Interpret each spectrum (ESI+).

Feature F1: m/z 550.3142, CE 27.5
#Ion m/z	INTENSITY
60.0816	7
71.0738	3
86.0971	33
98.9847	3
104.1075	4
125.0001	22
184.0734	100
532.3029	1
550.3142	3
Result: Ion formula C26H49NO9P+; adduct and structure open. Likely class: Glycerophospholipids. (p = 0.93).

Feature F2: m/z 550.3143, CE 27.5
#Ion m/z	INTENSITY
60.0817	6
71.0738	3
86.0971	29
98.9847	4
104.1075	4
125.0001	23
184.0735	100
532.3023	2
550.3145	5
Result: Ion formula C26H49NO9P+; adduct and structure open. Likely class: Glycerophospholipids. (p = 0.93).

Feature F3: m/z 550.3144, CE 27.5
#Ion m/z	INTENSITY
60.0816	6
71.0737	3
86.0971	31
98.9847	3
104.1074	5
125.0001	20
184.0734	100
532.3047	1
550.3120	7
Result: Ion formula C26H49NO9P+; adduct and structure open. Likely class: Glycerophospholipids. (p = 0.93).

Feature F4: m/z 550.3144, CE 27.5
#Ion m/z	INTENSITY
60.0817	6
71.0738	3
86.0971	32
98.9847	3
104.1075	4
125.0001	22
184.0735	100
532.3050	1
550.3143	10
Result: Ion formula C26H49NO9P+; adduct and structure open. Likely class: Glycerophospholipids. (p = 0.93).

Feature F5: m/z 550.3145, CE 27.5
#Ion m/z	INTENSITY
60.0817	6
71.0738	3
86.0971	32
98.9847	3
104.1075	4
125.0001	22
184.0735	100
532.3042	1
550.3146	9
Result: Ion formula C26H49NO9P+; adduct and structure open. Likely class: Glycerophospholipids. (p = 0.93).

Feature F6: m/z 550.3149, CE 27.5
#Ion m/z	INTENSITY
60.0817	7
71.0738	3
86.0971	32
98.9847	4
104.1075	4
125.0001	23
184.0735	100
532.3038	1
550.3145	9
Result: Ion formula C26H49NO9P+; adduct and structure open. Likely class: Glycerophospholipids. (p = 0.93).

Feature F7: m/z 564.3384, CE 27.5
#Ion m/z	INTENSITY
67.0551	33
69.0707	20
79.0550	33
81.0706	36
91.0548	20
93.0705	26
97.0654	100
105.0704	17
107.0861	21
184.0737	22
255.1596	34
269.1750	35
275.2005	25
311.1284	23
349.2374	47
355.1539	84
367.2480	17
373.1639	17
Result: Ion C27H50NO11+, likely [M+NH4]+ of C27H46O11; structure open. (p = 0.90).

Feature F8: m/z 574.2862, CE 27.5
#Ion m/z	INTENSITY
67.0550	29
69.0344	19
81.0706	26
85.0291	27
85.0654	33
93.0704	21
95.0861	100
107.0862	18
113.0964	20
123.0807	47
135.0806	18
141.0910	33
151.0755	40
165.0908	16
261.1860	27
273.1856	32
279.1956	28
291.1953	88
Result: Ion C27H44NO12+, likely [M+NH4]+ of C27H40O12; structure open. (p = 0.94).

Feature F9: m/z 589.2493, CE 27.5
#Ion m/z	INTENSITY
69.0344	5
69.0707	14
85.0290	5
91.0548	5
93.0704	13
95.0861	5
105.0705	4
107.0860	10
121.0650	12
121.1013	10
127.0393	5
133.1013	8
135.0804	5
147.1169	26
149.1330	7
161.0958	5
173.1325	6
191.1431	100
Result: Ion formula C27H41O14+; adduct and structure open. (p = 1.00).

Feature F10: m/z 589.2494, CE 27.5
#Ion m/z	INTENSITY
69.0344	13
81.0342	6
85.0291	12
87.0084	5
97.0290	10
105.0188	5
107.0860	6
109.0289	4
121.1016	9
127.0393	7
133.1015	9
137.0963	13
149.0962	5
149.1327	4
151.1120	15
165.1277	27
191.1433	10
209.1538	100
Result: Ion C27H41O14+, likely [M+H]+ of C27H40O14; structure open. (p = 0.83).

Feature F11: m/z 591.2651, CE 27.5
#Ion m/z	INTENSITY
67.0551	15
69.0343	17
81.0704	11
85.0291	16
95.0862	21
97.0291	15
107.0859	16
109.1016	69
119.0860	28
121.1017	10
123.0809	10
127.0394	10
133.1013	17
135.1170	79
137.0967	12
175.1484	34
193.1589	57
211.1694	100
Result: Ion formula C27H43O14+; adduct and structure open. Likely class: Fatty Acyls. (p = 0.99).

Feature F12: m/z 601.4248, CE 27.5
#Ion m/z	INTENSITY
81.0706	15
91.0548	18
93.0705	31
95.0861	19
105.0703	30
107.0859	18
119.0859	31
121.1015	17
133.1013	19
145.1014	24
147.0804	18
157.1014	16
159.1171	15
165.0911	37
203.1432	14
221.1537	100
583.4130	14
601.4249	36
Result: Ion formula C40H57O4+; adduct and structure open. Likely class: Prenol lipids. (p = 0.98).

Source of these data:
Species named by the depositors: Calystegia hederacea
MS platform: Q Exactive
Title: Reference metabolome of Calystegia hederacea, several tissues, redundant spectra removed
